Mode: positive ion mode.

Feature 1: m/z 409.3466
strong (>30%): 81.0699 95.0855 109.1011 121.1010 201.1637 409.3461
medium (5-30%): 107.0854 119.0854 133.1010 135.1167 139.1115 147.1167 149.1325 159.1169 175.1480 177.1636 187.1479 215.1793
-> The ion is C29H45O+. Estimated probability 1.00. Elutes at 9.3 min.
Peaks: 409.3461 precursor | 215.1793 C16H23+ | 201.1637 C15H21+ | 187.1479 C14H19+ | 177.1636 C13H21+ | 175.1480 C13H19+ | 159.1169 C12H15+ | 149.1325 C11H17+ | 139.1115 C9H15O+ | 119.0854 C9H11+ | 109.1011 C8H13+ | 107.0854 C8H11+ | 95.0855 C7H11+ | 81.0699 C6H9+

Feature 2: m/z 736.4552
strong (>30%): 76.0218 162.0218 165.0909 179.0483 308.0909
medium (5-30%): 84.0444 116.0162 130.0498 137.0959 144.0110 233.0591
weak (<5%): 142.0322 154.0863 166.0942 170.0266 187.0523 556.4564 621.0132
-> C39H66N3O8S+; most likely C39H65N3O8S as [M+H]+. No structure assigned. Estimated probability 0.95. Elutes at 9.3 min.
Peaks: 556.4564 C32H62NO6+ | 170.0266 C7H8NO2S+ | 165.0909 C10H13O2+ | 162.0218 C5H8NO3S+ | 144.0110 C5H6NO2S+ | 142.0322 C6H8NOS+ | 137.0959 C9H13O+ | 130.0498 C5H8NO3+ | 116.0162 C4H6NOS+ | 84.0444 C4H6NO+ | 76.0218 C2H6NS+

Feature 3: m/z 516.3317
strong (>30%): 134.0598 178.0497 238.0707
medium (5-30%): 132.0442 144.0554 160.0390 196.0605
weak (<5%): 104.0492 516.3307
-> Precursor ion composition C30H46NO6+; no structure assigned. Elutes at 9.4 min.
Peaks: 516.3307 precursor | 238.0707 C11H12NO5+ | 196.0605 C9H10NO4+ | 178.0497 C9H8NO3+ | 160.0390 C9H6NO2+ | 134.0598 C8H8NO+ | 132.0442 C8H6NO+ | 104.0492 C7H6N+

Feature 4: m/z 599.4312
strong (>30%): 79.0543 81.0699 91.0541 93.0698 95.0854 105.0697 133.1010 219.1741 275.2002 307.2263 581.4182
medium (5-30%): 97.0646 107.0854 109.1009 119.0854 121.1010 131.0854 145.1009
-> The ion is best explained as C37H59O6+. Elutes at 9.4 min.
Peaks: 581.4182 C37H57O5+ | 307.2263 C19H31O3+ | 275.2002 C18H27O2+ | 219.1741 C15H23O+ | 145.1009 C11H13+ | 131.0854 C10H11+ | 119.0854 C9H11+ | 109.1009 C8H13+ | 107.0854 C8H11+ | 105.0697 C8H9+ | 97.0646 C6H9O+ | 95.0854 C7H11+ | 93.0698 C7H9+ | 91.0541 C7H7+ | 81.0699 C6H9+ | 79.0543 C6H7+

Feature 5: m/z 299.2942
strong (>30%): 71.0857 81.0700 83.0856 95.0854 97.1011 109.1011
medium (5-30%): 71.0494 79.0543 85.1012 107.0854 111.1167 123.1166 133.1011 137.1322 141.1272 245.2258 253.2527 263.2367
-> C19H39O2+; most likely C19H38O2 as [M+H]+. No structure assigned. Estimated probability 0.81. Elutes at 9.4 min.
Chance of each structure for C19H38O2 [M+H]+: 0.07 nonadec-10-ene-1,2-diol, CCCCCCCCC=CCCCCCCCC(O)CO | 0.05 10-hydroxynonadecan-2-one, CCCCCCCCCC(O)CCCCCCCC(C)=O | 0.88 something else
Peaks: 253.2527 C17H33O+ | 141.1272 C9H17O+ | 137.1322 C10H17+ | 111.1167 C8H15+ | 109.1011 C8H13+ | 107.0854 C8H11+ | 97.1011 C7H13+ | 95.0854 C7H11+ | 85.1012 C6H13+ | 83.0856 C6H11+ | 81.0700 C6H9+ | 79.0543 C6H7+ | 71.0857 C5H11+ | 71.0494 C4H7O+

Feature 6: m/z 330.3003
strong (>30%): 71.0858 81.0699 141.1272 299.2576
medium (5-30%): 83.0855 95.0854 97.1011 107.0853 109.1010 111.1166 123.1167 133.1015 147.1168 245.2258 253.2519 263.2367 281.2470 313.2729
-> The ion is C19H40NO3+. Estimated probability 1.00. Elutes at 9.5 min.
Peaks: 313.2729 C19H37O3+ | 299.2576 C18H35O3+ | 281.2470 C18H33O2+ | 263.2367 C18H31O+ | 253.2519 C17H33O+ | 245.2258 C18H29+ | 141.1272 C9H17O+ | 111.1166 C8H15+ | 109.1010 C8H13+ | 107.0853 C8H11+ | 97.1011 C7H13+ | 95.0854 C7H11+ | 83.0855 C6H11+ | 81.0699 C6H9+ | 71.0858 C5H11+

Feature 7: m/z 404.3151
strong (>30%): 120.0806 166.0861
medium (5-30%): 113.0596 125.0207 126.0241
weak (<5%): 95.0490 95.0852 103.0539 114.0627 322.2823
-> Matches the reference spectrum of Phe-C16:0. Formula C25H41NO3, ion [M+H]+, structure CCCCCCCCCCCCCCCC(=O)NC(Cc1ccccc1)C(=O)O. The spectrum does not separate it from FA 16:0 amide of phenylalanine. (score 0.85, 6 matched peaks). Elutes at 9.5 min.
Peaks: 166.0861 C9H12NO2+ | 120.0806 C8H10N+ | 103.0539 C8H7+ | 95.0852 C7H11+

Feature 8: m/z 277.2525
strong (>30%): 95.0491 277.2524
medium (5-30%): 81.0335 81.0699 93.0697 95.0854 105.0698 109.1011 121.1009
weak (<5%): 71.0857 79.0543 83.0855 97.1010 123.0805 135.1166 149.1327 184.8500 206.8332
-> The ion is C19H33O+. Estimated probability 0.99. Elutes at 9.5 min.
Chance of each structure for C19H32O [M+H]+: 0.11 2-pentadec-14-enylfuran, C=CCCCCCCCCCCCCCc1ccco1 | 0.89 something else
Peaks: 277.2524 precursor | 109.1011 C8H13+ | 105.0698 C8H9+ | 95.0854 C7H11+ | 95.0491 C6H7O+ | 93.0697 C7H9+ | 81.0699 C6H9+ | 81.0335 C5H5O+ | 79.0543 C6H7+

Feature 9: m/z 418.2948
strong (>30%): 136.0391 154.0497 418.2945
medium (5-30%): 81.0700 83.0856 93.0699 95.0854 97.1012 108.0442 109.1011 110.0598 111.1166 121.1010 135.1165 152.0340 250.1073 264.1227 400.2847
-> The ion is C25H40NO4+. Likely class: Benzene and substituted derivatives. Estimated probability 1.00. Elutes at 9.5 min.
Peaks: 418.2945 precursor | 400.2847 C25H38NO3+ | 264.1227 C14H18NO4+ | 250.1073 C13H16NO4+ | 154.0497 C7H8NO3+ | 152.0340 C7H6NO3+ | 136.0391 C7H6NO2+ | 111.1166 C8H15+ | 110.0598 C6H8NO+ | 109.1011 C8H13+ | 108.0442 C6H6NO+ | 97.1012 C7H13+ | 95.0854 C7H11+ | 93.0699 C7H9+ | 83.0856 C6H11+ | 81.0700 C6H9+

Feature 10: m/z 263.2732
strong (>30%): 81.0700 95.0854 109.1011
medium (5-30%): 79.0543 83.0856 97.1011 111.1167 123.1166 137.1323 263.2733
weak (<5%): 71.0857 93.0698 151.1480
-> The ion is C19H35+. Estimated probability 0.99. Elutes at 9.5 min.
Peaks: 263.2733 precursor | 137.1323 C10H17+ | 111.1167 C8H15+ | 109.1011 C8H13+ | 97.1011 C7H13+ | 95.0854 C7H11+ | 83.0856 C6H11+ | 81.0700 C6H9+ | 79.0543 C6H7+

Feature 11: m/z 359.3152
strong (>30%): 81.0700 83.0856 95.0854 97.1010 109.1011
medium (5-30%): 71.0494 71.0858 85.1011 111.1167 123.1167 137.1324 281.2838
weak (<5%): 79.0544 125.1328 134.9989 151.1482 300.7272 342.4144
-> C21H43O4+; most likely C21H42O4 as [M+H]+. No structure assigned. Likely class: Fatty Acyls. Estimated probability 0.97. Elutes at 9.5 min.
Chance of each structure for C21H42O4 [M+H]+: 0.19 CCCCCCCCCCCCCCCC(O)CC(O)COC(C)=O (in silico) | 0.03 methyl 3,8-dihydroxyicosanoate, CCCCCCCCCCCCC(O)CCCCC(O)CC(=O)OC | 0.78 something else
Peaks: 281.2838 C19H37O+ | 137.1324 C10H17+ | 125.1328 C9H17+ | 111.1167 C8H15+ | 109.1011 C8H13+ | 97.1010 C7H13+ | 95.0854 C7H11+ | 85.1011 C6H13+ | 83.0856 C6H11+ | 81.0700 C6H9+ | 71.0858 C5H11+ | 71.0494 C4H7O+

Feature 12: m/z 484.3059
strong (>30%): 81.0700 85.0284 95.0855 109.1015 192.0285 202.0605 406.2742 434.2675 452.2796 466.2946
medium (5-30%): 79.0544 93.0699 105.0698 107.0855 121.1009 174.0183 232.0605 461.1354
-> Best ion formula, uncertain: C29H42NO5+. Estimated probability 0.86. Elutes at 9.7 min.
Peaks: 466.2946 C29H40NO4+ | 452.2796 C28H38NO4+ | 434.2675 C28H36NO3+ | 406.2742 C27H36NO2+ | 232.0605 C12H10NO4+ | 192.0285 C9H6NO4+ | 109.1015 C8H13+ | 107.0855 C8H11+ | 105.0698 C8H9+ | 95.0855 C7H11+ | 93.0699 C7H9+ | 85.0284 C4H5O2+ | 81.0700 C6H9+ | 79.0544 C6H7+

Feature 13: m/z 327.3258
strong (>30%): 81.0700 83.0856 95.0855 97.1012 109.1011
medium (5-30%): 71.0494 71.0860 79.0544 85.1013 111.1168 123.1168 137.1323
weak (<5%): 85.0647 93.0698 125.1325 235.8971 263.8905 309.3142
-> C21H43O2+; most likely C21H42O2 as [M+H]+. No structure assigned. Estimated probability 0.87. Elutes at 9.7 min.
Peaks: 309.3142 C21H41O+ | 137.1323 C10H17+ | 111.1168 C8H15+ | 109.1011 C8H13+ | 97.1012 C7H13+ | 95.0855 C7H11+ | 85.1013 C6H13+ | 83.0856 C6H11+ | 81.0700 C6H9+ | 79.0544 C6H7+ | 71.0860 C5H11+ | 71.0494 C4H7O+

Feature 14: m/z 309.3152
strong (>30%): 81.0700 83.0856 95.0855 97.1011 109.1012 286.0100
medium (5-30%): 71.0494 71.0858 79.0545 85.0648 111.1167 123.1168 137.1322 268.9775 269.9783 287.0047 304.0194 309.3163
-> The ion is C21H41O+. Estimated probability 0.99. Elutes at 9.7 min.
Chance of each structure for C21H40O [M+H]+: 0.09 henicos-6-en-2-one, CCCCCCCCCCCCCCC=CCCCC(C)=O | 0.04 henicos-6-en-11-one, CCCCCC=CCCCC(=O)CCCCCCCCCC | 0.87 something else
Peaks: 309.3163 precursor | 137.1322 C10H17+ | 111.1167 C8H15+ | 109.1012 C8H13+ | 97.1011 C7H13+ | 95.0855 C7H11+ | 85.0648 C5H9O+ | 83.0856 C6H11+ | 81.0700 C6H9+ | 79.0545 C6H7+ | 71.0858 C5H11+ | 71.0494 C4H7O+

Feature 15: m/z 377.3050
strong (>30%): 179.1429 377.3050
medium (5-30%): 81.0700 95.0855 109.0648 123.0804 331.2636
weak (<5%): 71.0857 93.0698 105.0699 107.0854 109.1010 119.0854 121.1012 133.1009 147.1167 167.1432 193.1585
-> The ion is C24H41O3+. Likely class: Fatty Acyls. Estimated probability 0.99. Elutes at 9.8 min.
Peaks: 377.3050 precursor | 331.2636 C22H35O2+ | 179.1429 C12H19O+ | 123.0804 C8H11O+ | 119.0854 C9H11+ | 109.0648 C7H9O+ | 95.0855 C7H11+ | 93.0698 C7H9+ | 81.0700 C6H9+ | 71.0857 C5H11+

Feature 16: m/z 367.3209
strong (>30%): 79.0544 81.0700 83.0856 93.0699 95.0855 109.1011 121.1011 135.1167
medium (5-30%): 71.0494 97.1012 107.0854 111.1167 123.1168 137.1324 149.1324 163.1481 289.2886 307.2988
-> The ion is C23H43O3+. Estimated probability 0.99. Elutes at 9.8 min.
Peaks: 307.2988 C21H39O+ | 289.2886 C21H37+ | 163.1481 C12H19+ | 149.1324 C11H17+ | 137.1324 C10H17+ | 111.1167 C8H15+ | 109.1011 C8H13+ | 107.0854 C8H11+ | 97.1012 C7H13+ | 95.0855 C7H11+ | 93.0699 C7H9+ | 83.0856 C6H11+ | 81.0700 C6H9+ | 79.0544 C6H7+ | 71.0494 C4H7O+

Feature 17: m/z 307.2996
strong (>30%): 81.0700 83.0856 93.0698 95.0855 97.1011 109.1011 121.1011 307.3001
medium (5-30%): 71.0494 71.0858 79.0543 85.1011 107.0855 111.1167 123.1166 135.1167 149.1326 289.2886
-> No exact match. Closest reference: FA 18:1 ([M+H-H2O]+ 265.2526), shifted by +42.0470 (+C3H6). (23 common, 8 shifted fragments) That gives C21H39O+. Most simply C3H6 more (longer chain), position undetermined. The link is tentative. Elutes at 9.8 min.
Peaks: 307.3001 precursor | 289.2886 C21H37+ | 149.1326 C11H17+ | 111.1167 C8H15+ | 109.1011 C8H13+ | 107.0855 C8H11+ | 97.1011 C7H13+ | 95.0855 C7H11+ | 93.0698 C7H9+ | 85.1011 C6H13+ | 83.0856 C6H11+ | 81.0700 C6H9+ | 79.0543 C6H7+ | 71.0858 C5H11+ | 71.0494 C4H7O+

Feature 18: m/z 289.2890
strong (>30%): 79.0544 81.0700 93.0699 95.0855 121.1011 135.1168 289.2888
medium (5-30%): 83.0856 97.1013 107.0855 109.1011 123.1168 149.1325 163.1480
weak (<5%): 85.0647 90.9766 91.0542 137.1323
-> The ion is C21H37+. Estimated probability 1.00. Elutes at 9.8 min.
Chance of each structure for C21H38O [M+H-H2O]+: 0.07 2-ethyl-3-[(2Z,5Z)-heptadeca-2,5-dienyl]oxirane, CCCCCCCCCCCC=CCC=CCC1OC1CC | 0.06 CCC=CCC=CCC=CC(O)CCCCCCCCCC (in silico) | 0.04 14-methylicos-3-en-1-yn-5-ol, C#CC=CC(O)CCCCCCCCC(C)CCCCCC | 0.03 19-methylicos-3-en-1-yn-5-ol, C#CC=CC(O)CCCCCCCCCCCCCC(C)C | 0.80 something else
Peaks: 289.2888 precursor | 163.1480 C12H19+ | 149.1325 C11H17+ | 137.1323 C10H17+ | 109.1011 C8H13+ | 107.0855 C8H11+ | 97.1013 C7H13+ | 95.0855 C7H11+ | 93.0699 C7H9+ | 91.0542 C7H7+ | 83.0856 C6H11+ | 81.0700 C6H9+ | 79.0544 C6H7+

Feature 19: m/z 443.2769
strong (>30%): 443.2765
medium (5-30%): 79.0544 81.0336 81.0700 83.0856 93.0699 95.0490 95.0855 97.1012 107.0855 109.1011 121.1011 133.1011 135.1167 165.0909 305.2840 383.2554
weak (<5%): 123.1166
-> C25H40NaO5+; most likely C25H40O5 as [M+Na]+. No structure assigned. Estimated probability 0.96. Elutes at 9.9 min.
Peaks: 443.2765 precursor | 383.2554 C23H36NaO3+ | 305.2840 C21H37O+ | 165.0909 C10H13O2+ | 109.1011 C8H13+ | 107.0855 C8H11+ | 97.1012 C7H13+ | 95.0855 C7H11+ | 95.0490 C6H7O+ | 93.0699 C7H9+ | 83.0856 C6H11+ | 81.0700 C6H9+ | 81.0336 C5H5O+ | 79.0544 C6H7+

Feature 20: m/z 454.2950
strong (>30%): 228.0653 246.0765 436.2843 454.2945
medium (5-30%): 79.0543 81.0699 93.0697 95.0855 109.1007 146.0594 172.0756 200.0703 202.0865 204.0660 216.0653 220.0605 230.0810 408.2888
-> The ion is C28H40NO4+. Likely class: Prenol lipids. Estimated probability 0.98. Elutes at 9.9 min.
Peaks: 454.2945 precursor | 436.2843 C28H38NO3+ | 408.2888 C27H38NO2+ | 246.0765 C13H12NO4+ | 230.0810 C13H12NO3+ | 228.0653 C13H10NO3+ | 220.0605 C11H10NO4+ | 216.0653 C12H10NO3+ | 204.0660 C11H10NO3+ | 202.0865 C12H12NO2+ | 200.0703 C12H10NO2+ | 172.0756 C11H10NO+ | 146.0594 C9H8NO+ | 109.1007 C8H13+ | 95.0855 C7H11+ | 93.0697 C7H9+ | 81.0699 C6H9+ | 79.0543 C6H7+

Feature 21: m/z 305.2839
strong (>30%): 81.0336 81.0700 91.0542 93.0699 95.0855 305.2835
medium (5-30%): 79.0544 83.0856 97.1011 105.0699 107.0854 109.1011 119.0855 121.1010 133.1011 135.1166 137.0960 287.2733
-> The ion is C21H37O+. Estimated probability 1.00. Elutes at 9.9 min.
Peaks: 305.2835 precursor | 287.2733 C21H35+ | 137.0960 C9H13O+ | 119.0855 C9H11+ | 109.1011 C8H13+ | 107.0854 C8H11+ | 105.0699 C8H9+ | 97.1011 C7H13+ | 95.0855 C7H11+ | 93.0699 C7H9+ | 91.0542 C7H7+ | 83.0856 C6H11+ | 81.0700 C6H9+ | 81.0336 C5H5O+ | 79.0544 C6H7+

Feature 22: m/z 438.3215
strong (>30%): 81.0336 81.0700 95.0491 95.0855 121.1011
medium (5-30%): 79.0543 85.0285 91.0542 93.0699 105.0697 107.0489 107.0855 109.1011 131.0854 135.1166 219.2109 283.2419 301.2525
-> The ion is C25H44NO5+. Estimated probability 0.95. Elutes at 9.9 min.
Peaks: 301.2525 C21H33O+ | 219.2109 C16H27+ | 131.0854 C10H11+ | 109.1011 C8H13+ | 107.0855 C8H11+ | 107.0489 C7H7O+ | 105.0697 C8H9+ | 95.0855 C7H11+ | 95.0491 C6H7O+ | 93.0699 C7H9+ | 91.0542 C7H7+ | 85.0285 C4H5O2+ | 81.0700 C6H9+ | 81.0336 C5H5O+ | 79.0543 C6H7+

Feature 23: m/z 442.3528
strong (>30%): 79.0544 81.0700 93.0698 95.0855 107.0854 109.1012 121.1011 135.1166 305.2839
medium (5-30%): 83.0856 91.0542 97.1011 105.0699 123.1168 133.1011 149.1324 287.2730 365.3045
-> The ion is C25H48NO5+. Estimated probability 0.98. Elutes at 9.9 min.
Peaks: 365.3045 C23H41O3+ | 305.2839 C21H37O+ | 149.1324 C11H17+ | 109.1012 C8H13+ | 107.0854 C8H11+ | 105.0699 C8H9+ | 97.1011 C7H13+ | 95.0855 C7H11+ | 93.0698 C7H9+ | 91.0542 C7H7+ | 83.0856 C6H11+ | 81.0700 C6H9+ | 79.0544 C6H7+

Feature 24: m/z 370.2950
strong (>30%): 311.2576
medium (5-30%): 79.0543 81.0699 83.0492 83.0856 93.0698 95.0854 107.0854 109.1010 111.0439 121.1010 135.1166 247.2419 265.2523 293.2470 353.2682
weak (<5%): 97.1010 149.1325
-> C21H40NO4+; most likely C21H36O4 as [M+NH4]+. No structure assigned. Estimated probability 0.98. Elutes at 10.0 min.
Peaks: 353.2682 C21H37O4+ | 311.2576 C19H35O3+ | 293.2470 C19H33O2+ | 265.2523 C18H33O+ | 247.2419 C18H31+ | 111.0439 C6H7O2+ | 109.1010 C8H13+ | 107.0854 C8H11+ | 97.1010 C7H13+ | 95.0854 C7H11+ | 93.0698 C7H9+ | 83.0856 C6H11+ | 83.0492 C5H7O+ | 81.0699 C6H9+ | 79.0543 C6H7+

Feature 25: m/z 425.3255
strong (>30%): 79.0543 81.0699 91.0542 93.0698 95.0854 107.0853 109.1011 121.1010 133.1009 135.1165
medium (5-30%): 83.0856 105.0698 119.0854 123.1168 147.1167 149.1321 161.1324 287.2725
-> Best ion formula, uncertain: C25H45O5+. This ion alone may not settle the call. Estimated probability 0.86. Elutes at 10.0 min.
Peaks: 287.2725 C21H35+ | 161.1324 C12H17+ | 149.1321 C11H17+ | 119.0854 C9H11+ | 109.1011 C8H13+ | 107.0853 C8H11+ | 105.0698 C8H9+ | 95.0854 C7H11+ | 93.0698 C7H9+ | 91.0542 C7H7+ | 83.0856 C6H11+ | 81.0699 C6H9+ | 79.0543 C6H7+

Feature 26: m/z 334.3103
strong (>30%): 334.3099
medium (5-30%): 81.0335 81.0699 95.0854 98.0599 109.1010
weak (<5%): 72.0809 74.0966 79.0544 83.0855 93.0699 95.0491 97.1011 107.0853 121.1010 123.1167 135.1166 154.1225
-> The ion is C22H40NO+. Estimated probability 1.00. Elutes at 10.0 min.
Peaks: 334.3099 precursor | 154.1225 C9H16NO+ | 109.1010 C8H13+ | 107.0853 C8H11+ | 98.0599 C5H8NO+ | 97.1011 C7H13+ | 95.0854 C7H11+ | 95.0491 C6H7O+ | 93.0699 C7H9+ | 83.0855 C6H11+ | 81.0699 C6H9+ | 81.0335 C5H5O+ | 79.0544 C6H7+ | 74.0966 C4H12N+ | 72.0809 C4H10N+

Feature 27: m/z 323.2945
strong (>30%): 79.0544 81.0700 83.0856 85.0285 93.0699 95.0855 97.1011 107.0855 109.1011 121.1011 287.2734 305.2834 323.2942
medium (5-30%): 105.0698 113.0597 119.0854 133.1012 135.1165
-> The ion is C21H39O2+. Estimated probability 1.00. Elutes at 10.0 min.
Peaks: 323.2942 precursor | 305.2834 C21H37O+ | 287.2734 C21H35+ | 119.0854 C9H11+ | 113.0597 C6H9O2+ | 109.1011 C8H13+ | 107.0855 C8H11+ | 105.0698 C8H9+ | 97.1011 C7H13+ | 95.0855 C7H11+ | 93.0699 C7H9+ | 85.0285 C4H5O2+ | 83.0856 C6H11+ | 81.0700 C6H9+ | 79.0544 C6H7+

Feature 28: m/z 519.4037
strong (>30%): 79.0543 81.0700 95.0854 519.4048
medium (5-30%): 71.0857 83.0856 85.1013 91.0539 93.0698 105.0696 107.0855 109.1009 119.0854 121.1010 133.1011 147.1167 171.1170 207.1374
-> Best ion formula, uncertain: C32H55O5+. Estimated probability 0.85. Elutes at 10.1 min.
Peaks: 519.4048 precursor | 207.1374 C13H19O2+ | 171.1170 C13H15+ | 119.0854 C9H11+ | 109.1009 C8H13+ | 107.0855 C8H11+ | 105.0696 C8H9+ | 95.0854 C7H11+ | 93.0698 C7H9+ | 91.0539 C7H7+ | 85.1013 C6H13+ | 83.0856 C6H11+ | 81.0700 C6H9+ | 79.0543 C6H7+ | 71.0857 C5H11+

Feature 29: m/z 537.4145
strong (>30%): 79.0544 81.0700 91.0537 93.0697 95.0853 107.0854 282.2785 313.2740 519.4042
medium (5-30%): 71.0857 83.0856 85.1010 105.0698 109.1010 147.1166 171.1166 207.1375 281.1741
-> Best ion formula, uncertain: C32H57O6+. Estimated probability 0.78. Elutes at 10.1 min.
Peaks: 519.4042 C32H55O5+ | 313.2740 C19H37O3+ | 281.1741 C16H25O4+ | 207.1375 C13H19O2+ | 171.1166 C13H15+ | 109.1010 C8H13+ | 107.0854 C8H11+ | 105.0698 C8H9+ | 95.0853 C7H11+ | 93.0697 C7H9+ | 91.0537 C7H7+ | 85.1010 C6H13+ | 83.0856 C6H11+ | 81.0700 C6H9+ | 79.0544 C6H7+ | 71.0857 C5H11+

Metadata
Listed for the study as a whole: Homo sapiens, Solanum lycopersicum
Acquired on: Q Exactive
Method: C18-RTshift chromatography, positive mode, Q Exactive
Extract: 70/30 methanol/water, SPE
Group: mixture percent fecal 1_fecal 2_tomato_serum: 25_0_75_0
Material: mixture of extracts
Project: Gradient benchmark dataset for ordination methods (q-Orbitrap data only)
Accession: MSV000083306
